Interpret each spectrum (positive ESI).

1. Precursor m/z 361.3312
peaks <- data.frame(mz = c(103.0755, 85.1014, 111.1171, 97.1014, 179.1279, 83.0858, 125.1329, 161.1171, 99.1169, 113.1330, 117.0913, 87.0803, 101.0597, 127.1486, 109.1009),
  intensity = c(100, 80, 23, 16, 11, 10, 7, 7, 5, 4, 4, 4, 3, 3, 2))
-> Likely formula C21H44O4 ([M+H]+, ion C21H45O4+).
Annotated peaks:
- 179.1279 C8H19O4+
- 161.1171 C8H17O3+
- 125.1329 C9H17+
- 111.1171 C8H15+
- 103.0755 C5H11O2+
- 99.1169 C7H15+
- 97.1014 C7H13+
- 85.1014 C6H13+
- 83.0858 C6H11+

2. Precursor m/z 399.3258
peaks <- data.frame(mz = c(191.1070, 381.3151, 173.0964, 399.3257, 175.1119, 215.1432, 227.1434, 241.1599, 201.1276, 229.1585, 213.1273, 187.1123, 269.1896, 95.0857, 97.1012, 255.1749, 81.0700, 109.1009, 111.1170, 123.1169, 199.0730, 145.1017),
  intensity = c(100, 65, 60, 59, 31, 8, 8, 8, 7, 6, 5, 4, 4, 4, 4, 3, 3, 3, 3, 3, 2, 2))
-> Likely formula C27H42O2 ([M+H]+, ion C27H43O2+). Likely class: Steroids and steroid derivatives.
Annotated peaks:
- 399.3257 C27H43O2+ precursor
- 381.3151 C27H41O+ (H2O lost)
- 269.1896 C19H25O+
- 241.1599 C17H21O+
- 229.1585 C16H21O+
- 227.1434 C16H19O+
- 215.1432 C15H19O+
- 213.1273 C15H17O+
- 201.1276 C14H17O+
- 191.1070 C12H15O2+
- 187.1123 C13H15O+
- 175.1119 C12H15O+
- 173.0964 C12H13O+
Candidates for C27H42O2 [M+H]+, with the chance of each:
- CC(C)CCCC(C)C1CCC2C3=C(CCC21C)C1(C)CCC(O)CC1=CC3=O: 0.44
- CC1=C(C=CC2=CCCC3(C)C2CCC3C(C)CCCC(C)C)CC(O)CC1=O: 0.06
- other: 0.50

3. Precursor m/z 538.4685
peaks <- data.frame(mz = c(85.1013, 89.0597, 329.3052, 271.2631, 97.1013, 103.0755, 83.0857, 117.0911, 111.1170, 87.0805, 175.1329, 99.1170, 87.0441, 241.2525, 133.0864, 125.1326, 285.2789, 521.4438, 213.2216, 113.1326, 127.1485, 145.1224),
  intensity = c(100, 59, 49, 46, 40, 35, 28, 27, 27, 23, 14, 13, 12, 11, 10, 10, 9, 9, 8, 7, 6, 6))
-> Likely formula C29H60O7 ([M+NH4]+, ion C29H64NO7+). Likely class: Organooxygen compounds.
Annotated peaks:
- 521.4438 C29H61O7+ (NH3 lost)
- 285.2789 C18H37O2+
- 271.2631 C17H35O2+
- 241.2525 C16H33O+
- 213.2216 C14H29O+
- 175.1329 C9H19O3+
- 145.1224 C8H17O2+
- 127.1485 C9H19+
- 125.1326 C9H17+
- 117.0911 C6H13O2+
- 113.1326 C8H17+
- 111.1170 C8H15+
- 103.0755 C5H11O2+
- 99.1170 C7H15+
- 97.1013 C7H13+
- 87.0805 C5H11O+
- 87.0441 C4H7O2+
- 85.1013 C6H13+
- 83.0857 C6H11+

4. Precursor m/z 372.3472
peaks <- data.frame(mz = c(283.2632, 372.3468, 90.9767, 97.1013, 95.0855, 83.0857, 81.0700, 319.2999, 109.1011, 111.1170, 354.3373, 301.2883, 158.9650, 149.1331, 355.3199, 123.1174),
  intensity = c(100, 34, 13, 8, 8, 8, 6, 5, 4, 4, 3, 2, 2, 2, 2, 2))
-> The ion is C22H46NO3+.
Annotated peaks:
- 372.3468 C22H46NO3+ precursor
- 319.2999 C22H39O+ (2 H2O + NH3 lost)
- 283.2632 C18H35O2+ (C4H11NO lost)
- 97.1013 C7H13+
- 95.0855 C7H11+
- 83.0857 C6H11+
- 81.0700 C6H9+

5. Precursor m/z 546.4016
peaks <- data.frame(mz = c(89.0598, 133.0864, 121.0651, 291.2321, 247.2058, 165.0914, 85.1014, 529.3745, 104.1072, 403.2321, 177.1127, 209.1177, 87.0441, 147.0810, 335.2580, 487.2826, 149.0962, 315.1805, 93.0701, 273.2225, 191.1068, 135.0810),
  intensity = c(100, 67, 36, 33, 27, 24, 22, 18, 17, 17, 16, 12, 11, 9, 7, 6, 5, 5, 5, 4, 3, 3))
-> The ion is C29H56NO8+. Likely class: Benzene and substituted derivatives.
Annotated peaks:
- 529.3745 C29H53O8+ (NH3 lost)
- 403.2321 C20H35O8+
- 315.1805 C16H27O6+
- 291.2321 C19H31O2+
- 247.2058 C17H27O+
- 209.1177 C12H17O3+
- 165.0914 C10H13O2+
- 149.0962 C10H13O+
- 147.0810 C10H11O+
- 121.0651 C8H9O+
- 93.0701 C7H9+
- 87.0441 C4H7O2+
- 85.1014 C6H13+

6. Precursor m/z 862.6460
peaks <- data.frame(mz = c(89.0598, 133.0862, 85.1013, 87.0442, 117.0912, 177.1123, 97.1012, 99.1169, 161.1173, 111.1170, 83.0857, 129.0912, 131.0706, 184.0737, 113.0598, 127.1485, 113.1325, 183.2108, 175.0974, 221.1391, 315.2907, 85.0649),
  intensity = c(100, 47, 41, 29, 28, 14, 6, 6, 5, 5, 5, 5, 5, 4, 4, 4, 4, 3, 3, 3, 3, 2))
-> Likely formula C43H88O15 ([M+NH4]+, ion C43H92NO15+). Likely class: Organooxygen compounds.
Annotated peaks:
- 177.1123 C8H17O4+
- 161.1173 C8H17O3+
- 133.0862 C6H13O3+
- 131.0706 C6H11O3+
- 129.0912 C7H13O2+
- 117.0912 C6H13O2+
- 113.0598 C6H9O2+
- 111.1170 C8H15+
- 99.1169 C7H15+
- 97.1012 C7H13+
- 89.0598 C4H9O2+
- 87.0442 C4H7O2+
- 85.1013 C6H13+
- 83.0857 C6H11+
Candidates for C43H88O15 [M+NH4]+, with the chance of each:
- CCCCCCCCCCCCCCCOCCOCCOCCOCCOCCOCCOCCOCCOCCOCCOCCOCCOCCOCCO: 0.30
- other: 0.70

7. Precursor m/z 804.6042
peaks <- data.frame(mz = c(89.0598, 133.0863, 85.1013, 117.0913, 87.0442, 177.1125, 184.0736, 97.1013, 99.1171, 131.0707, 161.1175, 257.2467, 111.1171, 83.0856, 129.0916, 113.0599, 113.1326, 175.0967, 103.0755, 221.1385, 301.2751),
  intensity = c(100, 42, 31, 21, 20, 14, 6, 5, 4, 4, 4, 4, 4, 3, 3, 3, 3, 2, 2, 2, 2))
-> Likely formula C40H82O14 ([M+NH4]+, ion C40H86NO14+). Likely class: Organooxygen compounds.
Annotated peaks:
- 177.1125 C8H17O4+
- 133.0863 C6H13O3+
- 131.0707 C6H11O3+
- 117.0913 C6H13O2+
- 99.1171 C7H15+
- 97.1013 C7H13+
- 89.0598 C4H9O2+
- 87.0442 C4H7O2+
- 85.1013 C6H13+
Candidates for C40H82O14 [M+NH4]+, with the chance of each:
- CCCCCCCCCCCCCCOCCOCCOCCOCCOCCOCCOCCOCCOCCOCCOCCOCCOCCO: 0.49
- other: 0.51

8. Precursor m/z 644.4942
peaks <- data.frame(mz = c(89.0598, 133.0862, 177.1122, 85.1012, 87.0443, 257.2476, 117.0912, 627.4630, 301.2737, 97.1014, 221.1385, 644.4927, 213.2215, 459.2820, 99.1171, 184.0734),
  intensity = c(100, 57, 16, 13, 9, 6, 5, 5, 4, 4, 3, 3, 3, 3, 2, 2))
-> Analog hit: Polidocanol | CCCCCCCCCCCCOCCOCCOCCOCCOCCOCCOCCOCCOCCO | [M+NH4]+ | delta +44.0262 | +C2H4O. 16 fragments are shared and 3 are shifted. Ion C32H70NO11+, neutral C32H66O11. The link is tentative.
Annotated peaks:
- 644.4927 C32H70NO11+ precursor
- 459.2820 C20H43O11+
- 301.2737 C18H37O3+
- 257.2476 C16H33O2+
- 221.1385 C10H21O5+
- 213.2215 C14H29O+
- 177.1122 C8H17O4+
- 133.0862 C6H13O3+
- 117.0912 C6H13O2+
- 99.1171 C7H15+
- 97.1014 C7H13+
- 89.0598 C4H9O2+
- 87.0443 C4H7O2+
- 85.1012 C6H13+

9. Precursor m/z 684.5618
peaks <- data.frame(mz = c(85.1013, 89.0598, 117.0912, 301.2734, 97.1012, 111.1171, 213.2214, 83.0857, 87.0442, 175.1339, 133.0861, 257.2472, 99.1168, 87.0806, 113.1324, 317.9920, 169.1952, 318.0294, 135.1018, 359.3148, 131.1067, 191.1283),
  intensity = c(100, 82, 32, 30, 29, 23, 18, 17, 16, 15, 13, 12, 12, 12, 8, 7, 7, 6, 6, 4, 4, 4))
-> Likely formula C36H74O10 ([M+NH4]+, ion C36H78NO10+). Likely class: Organooxygen compounds.
Annotated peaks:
- 359.3148 C21H43O4+
- 301.2734 C18H37O3+
- 257.2472 C16H33O2+
- 213.2214 C14H29O+
- 191.1283 C9H19O4+
- 175.1339 C9H19O3+
- 169.1952 C12H25+
- 135.1018 C6H15O3+
- 131.1067 C7H15O2+
- 117.0912 C6H13O2+
- 113.1324 C8H17+
- 111.1171 C8H15+
- 99.1168 C7H15+
- 97.1012 C7H13+
- 87.0806 C5H11O+
- 87.0442 C4H7O2+
- 85.1013 C6H13+
- 83.0857 C6H11+

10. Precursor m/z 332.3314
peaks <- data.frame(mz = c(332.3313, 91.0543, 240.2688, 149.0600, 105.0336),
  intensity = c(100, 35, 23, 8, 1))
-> The ion is C23H42N+. Likely class: Benzene and substituted derivatives.
Annotated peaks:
- 332.3313 C23H42N+ precursor
- 240.2688 C16H34N+ (C7H8 lost)
- 91.0543 C7H7+

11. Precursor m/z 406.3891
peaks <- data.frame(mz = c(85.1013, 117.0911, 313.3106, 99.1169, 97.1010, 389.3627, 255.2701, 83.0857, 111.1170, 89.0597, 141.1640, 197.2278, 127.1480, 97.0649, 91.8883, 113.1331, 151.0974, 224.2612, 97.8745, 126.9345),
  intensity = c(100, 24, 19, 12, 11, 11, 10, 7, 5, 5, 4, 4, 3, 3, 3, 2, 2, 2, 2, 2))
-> Likely formula C23H48O4 ([M+NH4]+, ion C23H52NO4+).
Annotated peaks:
- 389.3627 C23H49O4+ (NH3 lost)
- 313.3106 C20H41O2+ (C3H11NO2 lost)
- 117.0911 C6H13O2+
- 111.1170 C8H15+
- 99.1169 C7H15+
- 97.1010 C7H13+
- 85.1013 C6H13+
- 83.0857 C6H11+
Candidates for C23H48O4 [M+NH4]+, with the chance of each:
- CCCCCCCCCCCCCCOCC(C)OCC(C)OCC(C)O: 0.23
- 2-[2-(2-tetradecoxypropoxy)propoxy]propan-1-ol, CCCCCCCCCCCCCCOC(C)COC(C)COC(C)CO: 0.03
- other: 0.74

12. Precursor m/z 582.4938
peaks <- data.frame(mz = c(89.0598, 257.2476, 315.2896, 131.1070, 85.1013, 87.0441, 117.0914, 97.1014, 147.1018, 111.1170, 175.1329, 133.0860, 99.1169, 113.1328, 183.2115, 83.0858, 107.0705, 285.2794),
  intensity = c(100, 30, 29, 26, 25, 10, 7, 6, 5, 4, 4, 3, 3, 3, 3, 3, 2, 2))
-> Likely formula C31H64O8 ([M+NH4]+, ion C31H68NO8+). Likely class: Organooxygen compounds.
Annotated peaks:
- 315.2896 C19H39O3+
- 257.2476 C16H33O2+
- 147.1018 C7H15O3+
- 131.1070 C7H15O2+
- 117.0914 C6H13O2+
- 97.1014 C7H13+
- 87.0441 C4H7O2+
- 85.1013 C6H13+

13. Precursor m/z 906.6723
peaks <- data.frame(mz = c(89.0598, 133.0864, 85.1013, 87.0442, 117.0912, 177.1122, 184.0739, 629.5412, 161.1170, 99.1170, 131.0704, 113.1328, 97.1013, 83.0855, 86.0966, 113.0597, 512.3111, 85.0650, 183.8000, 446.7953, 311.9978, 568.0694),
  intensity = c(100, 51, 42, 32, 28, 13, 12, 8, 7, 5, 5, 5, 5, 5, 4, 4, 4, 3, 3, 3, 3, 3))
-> Likely formula C45H92O16 ([M+NH4]+, ion C45H96NO16+).
Annotated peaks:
- 184.0739 C9H12O4+•
- 177.1122 C8H17O4+
- 161.1170 C8H17O3+
- 133.0864 C6H13O3+
- 131.0704 C6H11O3+
- 117.0912 C6H13O2+
- 113.1328 C8H17+
- 99.1170 C7H15+
- 97.1013 C7H13+
- 89.0598 C4H9O2+
- 87.0442 C4H7O2+
- 85.1013 C6H13+
- 83.0855 C6H11+
Candidates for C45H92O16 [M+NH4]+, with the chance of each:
- CCCCCCCCCCCCCCCOCCOCCOCCOCCOCCOCCOCCOCCOCCOCCOCCOCCOCCOCCOCCO: 0.22
- other: 0.78

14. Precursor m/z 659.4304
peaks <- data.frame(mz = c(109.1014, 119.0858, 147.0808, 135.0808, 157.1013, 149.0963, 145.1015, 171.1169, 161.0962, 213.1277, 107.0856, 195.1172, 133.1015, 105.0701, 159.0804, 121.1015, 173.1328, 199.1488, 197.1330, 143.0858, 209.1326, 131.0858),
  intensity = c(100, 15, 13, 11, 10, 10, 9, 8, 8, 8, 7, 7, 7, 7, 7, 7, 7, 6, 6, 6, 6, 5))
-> Neutral formula C42H58O6 ([M+H]+); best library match Fucoxanthin, SMILES CC(=O)OC1CC(C)(C)C(=C=CC(C)=CC=CC(C)=CC=CC=C(C)C=CC=C(C)C(=O)CC23OC2(C)CC(O)CC3(C)C)C(C)(O)C1. Belongs to Prenol lipids.
Annotated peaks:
- 213.1277 C15H17O+
- 209.1326 C16H17+
- 199.1488 C15H19+
- 197.1330 C15H17+
- 195.1172 C15H15+
- 173.1328 C13H17+
- 171.1169 C13H15+
- 161.0962 C11H13O+
- 159.0804 C11H11O+
- 157.1013 C12H13+
- 149.0963 C10H13O+
- 147.0808 C10H11O+
- 145.1015 C11H13+
- 143.0858 C11H11+
- 135.0808 C9H11O+
- 133.1015 C10H13+
- 131.0858 C10H11+
- 121.1015 C9H13+
- 119.0858 C9H11+
- 109.1014 C8H13+
- 107.0856 C8H11+
- 105.0701 C8H9+

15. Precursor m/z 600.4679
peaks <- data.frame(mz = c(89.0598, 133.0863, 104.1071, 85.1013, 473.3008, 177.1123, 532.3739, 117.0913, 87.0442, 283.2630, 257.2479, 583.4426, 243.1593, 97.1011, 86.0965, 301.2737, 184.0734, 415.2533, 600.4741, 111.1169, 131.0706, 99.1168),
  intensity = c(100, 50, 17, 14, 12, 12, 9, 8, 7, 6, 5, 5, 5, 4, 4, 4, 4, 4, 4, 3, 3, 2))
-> The ion is C30H66NO10+. Likely class: Organooxygen compounds.
Annotated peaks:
- 600.4741 C30H66NO10+ precursor
- 583.4426 C30H63O10+ (NH3 lost)
- 283.2630 C18H35O2+
- 257.2479 C16H33O2+
- 243.1593 C13H23O4+
- 177.1123 C8H17O4+
- 133.0863 C6H13O3+
- 117.0913 C6H13O2+
- 97.1011 C7H13+
- 89.0598 C4H9O2+
- 87.0442 C4H7O2+
- 85.1013 C6H13+

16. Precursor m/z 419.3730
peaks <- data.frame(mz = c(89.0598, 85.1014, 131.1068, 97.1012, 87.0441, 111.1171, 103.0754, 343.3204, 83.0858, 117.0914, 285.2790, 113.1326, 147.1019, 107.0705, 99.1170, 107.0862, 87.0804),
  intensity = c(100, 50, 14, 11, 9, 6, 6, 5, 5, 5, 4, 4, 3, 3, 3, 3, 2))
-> Likely formula C24H50O5 ([M+H]+, ion C24H51O5+). Likely class: Organooxygen compounds.
Annotated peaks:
- 343.3204 C21H43O3+ (C3H8O2 lost)
- 285.2790 C18H37O2+
- 131.1068 C7H15O2+
- 117.0914 C6H13O2+
- 111.1171 C8H15+
- 103.0754 C5H11O2+
- 97.1012 C7H13+
- 87.0441 C4H7O2+
- 85.1014 C6H13+
- 83.0858 C6H11+
Candidates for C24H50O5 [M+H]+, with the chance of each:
- CCCCCCCCCCCCOCC(C)OCC(C)OCC(C)OCC(C)O: 0.24
- CCCCCCCCCCCCCCOCC(C)OCC(C)OCCOCCO: 0.16
- other: 0.60

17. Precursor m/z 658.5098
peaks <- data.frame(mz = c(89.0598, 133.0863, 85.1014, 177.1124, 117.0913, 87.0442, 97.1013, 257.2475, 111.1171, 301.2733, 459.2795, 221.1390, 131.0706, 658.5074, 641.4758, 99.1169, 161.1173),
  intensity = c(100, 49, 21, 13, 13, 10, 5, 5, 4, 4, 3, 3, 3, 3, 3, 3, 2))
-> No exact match. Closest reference: Polidocanol, CCCCCCCCCCCCOCCOCCOCCOCCOCCOCCOCCOCCOCCO ([M+NH4]+ 600.4681), shifted by +58.0419 (+C3H6O). 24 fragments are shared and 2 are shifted. That gives C33H68O11 ([M+NH4]+). The formula is firmer than the structure.
Annotated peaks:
- 658.5074 C33H72NO11+ precursor
- 301.2733 C18H37O3+
- 257.2475 C16H33O2+
- 221.1390 C10H21O5+
- 177.1124 C8H17O4+
- 161.1173 C8H17O3+
- 133.0863 C6H13O3+
- 131.0706 C6H11O3+
- 117.0913 C6H13O2+
- 111.1171 C8H15+
- 99.1169 C7H15+
- 97.1013 C7H13+
- 89.0598 C4H9O2+
- 87.0442 C4H7O2+
- 85.1014 C6H13+

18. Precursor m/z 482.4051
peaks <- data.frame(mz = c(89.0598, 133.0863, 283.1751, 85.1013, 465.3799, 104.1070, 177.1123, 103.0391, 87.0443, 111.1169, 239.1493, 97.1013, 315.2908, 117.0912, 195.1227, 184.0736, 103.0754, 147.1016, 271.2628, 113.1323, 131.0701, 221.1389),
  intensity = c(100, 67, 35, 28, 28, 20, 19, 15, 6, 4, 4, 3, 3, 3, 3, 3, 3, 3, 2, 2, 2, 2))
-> Likely formula C25H52O7 ([M+NH4]+, ion C25H56NO7+). Likely class: Organooxygen compounds.
Annotated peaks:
- 465.3799 C25H53O7+ (NH3 lost)
- 283.1751 C12H27O7+
- 103.0391 C4H7O3+
- 87.0443 C4H7O2+
- 85.1013 C6H13+
Candidates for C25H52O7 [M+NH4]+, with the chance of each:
- CCCCCCCCCCCCCOCCOCCOCCOCCOCCOCCO: 0.30
- CC(C)CCCCCCCCCCOCCOCCOCCOCCOCCOCCO: 0.09
- other: 0.61

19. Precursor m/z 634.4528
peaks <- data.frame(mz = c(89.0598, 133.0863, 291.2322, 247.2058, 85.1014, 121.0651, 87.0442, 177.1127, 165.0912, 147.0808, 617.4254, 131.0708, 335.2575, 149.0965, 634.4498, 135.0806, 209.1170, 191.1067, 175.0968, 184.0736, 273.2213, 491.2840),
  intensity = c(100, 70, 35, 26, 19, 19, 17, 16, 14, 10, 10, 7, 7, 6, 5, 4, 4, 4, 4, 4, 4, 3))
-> Putatively Nonoxynol-9 (C33H60O10, [M+NH4]+): CCCCCCCCCc1ccc(OCCOCCOCCOCCOCCOCCOCCOCCOCCO)cc1. Class: Benzenoids > Phenol ethers.
Annotated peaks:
- 634.4498 C33H64NO10+ precursor
- 617.4254 C33H61O10+ (NH3 lost)
- 491.2840 C24H43O10+ (piece *c1ccc(OCCOCCOCCOCCOCCOCCOCCOCCOCCO)cc1)
- 335.2575 C21H35O3+ (piece *CCOCCOCCOc1ccc(CCCCCCCCC)cc1)
- 291.2322 C19H31O2+ (piece *CCOCCOc1ccc(CCCCCCCCC)cc1)
- 273.2213 C19H29O+
- 247.2058 C17H27O+ (piece *CCOc1ccc(CCCCCCCCC)cc1)
- 209.1170 C12H17O3+
- 191.1067 C12H15O2+
- 177.1127 C8H17O4+ (piece *CCOCCOCCOCCO)
- 175.0968 C8H15O4+
- 165.0912 C10H13O2+
- 149.0965 C10H13O+
- 147.0808 C10H11O+
- 135.0806 C9H11O+
- 133.0863 C6H13O3+ (piece *CCOCCOCCO)
- 131.0708 C6H11O3+
- 121.0651 C8H9O+
- 89.0598 C4H9O2+ (piece *CCOCCO)
- 87.0442 C4H7O2+
- 85.1014 C6H13+ (piece *CCCCCC)

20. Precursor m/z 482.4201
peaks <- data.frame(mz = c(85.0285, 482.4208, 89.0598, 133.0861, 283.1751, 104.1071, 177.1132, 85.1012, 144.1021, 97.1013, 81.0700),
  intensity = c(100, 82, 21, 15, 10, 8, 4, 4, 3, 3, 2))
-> [M]+ of C29H56NO4. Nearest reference: CAR 22:1; the fit is partial. Double-bond position and branching are not determined. Class: acylcarnitine.
Annotated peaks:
- 482.4208 C29H56NO4+ precursor
- 144.1021 C7H14NO2+
- 97.1013 C7H13+
- 85.0285 C4H5O2+

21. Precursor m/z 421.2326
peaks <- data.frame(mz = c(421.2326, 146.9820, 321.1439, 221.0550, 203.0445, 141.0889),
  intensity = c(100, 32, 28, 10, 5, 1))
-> Likely formula C18H39O7P ([M+Na]+, ion C18H39NaO7P+). Likely class: Organic phosphoric acids and derivatives.
Annotated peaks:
- 421.2326 C18H39NaO7P+ precursor
- 321.1439 C12H27NaO6P+
- 221.0550 C6H15NaO5P+
- 203.0445 C6H13NaO4P+
- 146.9820 C2H5NaO4P+
Candidates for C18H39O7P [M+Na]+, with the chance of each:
- Tri(butoxyethyl)phosphate, CCCCOCCOP(=O)(OCCOCCCC)OCCOCCCC: 0.17
- other: 0.83

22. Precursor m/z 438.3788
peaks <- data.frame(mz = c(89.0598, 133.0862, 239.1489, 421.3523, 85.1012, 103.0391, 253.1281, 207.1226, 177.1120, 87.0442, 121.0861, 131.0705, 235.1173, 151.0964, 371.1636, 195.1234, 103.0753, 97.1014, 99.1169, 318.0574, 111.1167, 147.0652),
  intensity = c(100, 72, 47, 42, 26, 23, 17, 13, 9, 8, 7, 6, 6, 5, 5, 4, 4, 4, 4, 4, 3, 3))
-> Likely formula C23H48O6 ([M+NH4]+, ion C23H52NO6+). Likely class: Organooxygen compounds.
Annotated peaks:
- 421.3523 C23H49O6+ (NH3 lost)
- 239.1489 C10H23O6+
- 207.1226 C9H19O5+
- 195.1234 C8H19O5+
- 151.0964 C6H15O4+
- 131.0705 C6H11O3+
- 121.0861 C5H13O3+
- 103.0391 C4H7O3+
- 87.0442 C4H7O2+
- 85.1012 C6H13+
Candidates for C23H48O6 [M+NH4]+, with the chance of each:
- 2-[2-[2-[2-(2-tridecoxyethoxy)ethoxy]ethoxy]ethoxy]ethanol, CCCCCCCCCCCCCOCCOCCOCCOCCOCCO: 0.30
- other: 0.70

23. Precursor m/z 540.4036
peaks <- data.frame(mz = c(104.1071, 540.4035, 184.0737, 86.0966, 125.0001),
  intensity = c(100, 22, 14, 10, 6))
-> The ion is C27H59NO7P+. Likely class: Glycerophospholipids.
Annotated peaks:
- 540.4035 C27H59NO7P+ precursor
- 184.0737 C5H15NO4P+
- 125.0001 C2H6O4P+
- 104.1071 C5H14NO+
- 86.0966 C5H12N+

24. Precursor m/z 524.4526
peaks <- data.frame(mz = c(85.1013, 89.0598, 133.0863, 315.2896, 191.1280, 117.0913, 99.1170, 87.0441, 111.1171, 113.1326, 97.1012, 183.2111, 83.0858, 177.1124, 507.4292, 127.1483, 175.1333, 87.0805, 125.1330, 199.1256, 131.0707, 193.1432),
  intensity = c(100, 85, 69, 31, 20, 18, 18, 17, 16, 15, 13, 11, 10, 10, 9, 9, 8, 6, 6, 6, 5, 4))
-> Likely formula C28H58O7 ([M+NH4]+, ion C28H62NO7+). Likely class: Organooxygen compounds.
Annotated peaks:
- 193.1432 C9H21O4+
- 191.1280 C9H19O4+
- 183.2111 C13H27+
- 175.1333 C9H19O3+
- 131.0707 C6H11O3+
- 127.1483 C9H19+
- 125.1330 C9H17+
- 117.0913 C6H13O2+
- 113.1326 C8H17+
- 111.1171 C8H15+
- 99.1170 C7H15+
- 97.1012 C7H13+
- 87.0805 C5H11O+
- 87.0441 C4H7O2+
- 85.1013 C6H13+
- 83.0858 C6H11+

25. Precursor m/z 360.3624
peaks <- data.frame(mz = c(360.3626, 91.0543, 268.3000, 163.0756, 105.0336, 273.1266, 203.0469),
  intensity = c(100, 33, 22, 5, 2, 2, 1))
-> Cetalkonium, CCCCCCCCCCCCCCCC[N+](C)(C)Cc1ccccc1 or a close isomer (C25H46N, [M]+). Likely class: Benzene and substituted derivatives.
Annotated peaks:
- 360.3626 C25H46N+ precursor
- 268.3000 C18H38N+ (C7H8 lost)
- 91.0543 C7H7+
Candidates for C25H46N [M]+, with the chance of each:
- Cetalkonium, CCCCCCCCCCCCCCCC[N+](C)(C)Cc1ccccc1: 0.96
- other: 0.04

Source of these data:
Mass spectrometer: Q Exactive
Preparation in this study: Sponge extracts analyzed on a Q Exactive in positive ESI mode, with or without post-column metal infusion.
Material: sponge extract
Method: positive mode, no metal infusion
Data set: 06102022 QE pos-mode
Repository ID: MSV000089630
